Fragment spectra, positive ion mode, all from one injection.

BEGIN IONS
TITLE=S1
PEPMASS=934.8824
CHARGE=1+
67.0552 52 C5H7+
69.0708 46 C5H9+
71.0865 73 C5H11+
81.0708 63 C6H9+
83.0864 55 C6H11+
95.0863 94 C7H11+
109.1020 43 C8H13+
577.5210 100 C37H69O4+
635.5986 91 C41H79O4+
661.6154 82 C43H81O4+
END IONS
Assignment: The ion is C59H116NO6+. Class: Glycerolipids. Retention time: 17.6 min.

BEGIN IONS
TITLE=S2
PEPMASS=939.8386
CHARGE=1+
67.0549 3 C5H7+
69.0706 3 C5H9+
71.0862 5 C5H11+
81.0707 9 C6H9+
85.1018 5 C6H13+
91.9317 10
95.0862 10 C7H11+
635.5999 3
708.5379 3
939.8387 100 precursor
END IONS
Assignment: Ion formula probably C59H112NaO6+. Retention time: 17.6 min.

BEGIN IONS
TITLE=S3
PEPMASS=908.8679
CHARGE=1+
67.0551 8 C5H7+
71.0865 20 C5H11+
81.0705 14 C6H9+
83.0864 8 C6H11+
85.1021 14 C6H13+
95.0864 18 C7H11+
97.1018 7 C7H13+
109.1018 11 C8H13+
607.5679 100 C39H75O4+
608.5706 26
END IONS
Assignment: The ion is C57H114NO6+. Class: Glycerolipids. Retention time: 17.7 min.

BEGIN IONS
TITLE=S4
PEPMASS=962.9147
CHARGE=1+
67.0553 41 C5H7+
71.0865 58 C5H11+
81.0708 78 C6H9+
83.0864 40 C6H11+
85.1021 47 C6H13+
95.0864 78 C7H11+
109.1021 49 C8H13+
577.5217 100 C37H69O4+
663.6290 91 C43H83O4+
689.6472 81 C45H85O4+
END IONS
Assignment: The ion is C61H120NO6+. Class: Glycerolipids. Retention time: 17.9 min.

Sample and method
Organism: Homo sapiens
MS platform: Q-Exactive
Preparation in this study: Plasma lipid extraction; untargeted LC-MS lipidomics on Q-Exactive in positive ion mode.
Clinical group: normal control
Material: plasma
Method: positive mode LC-MS, Q-Exactive
Project: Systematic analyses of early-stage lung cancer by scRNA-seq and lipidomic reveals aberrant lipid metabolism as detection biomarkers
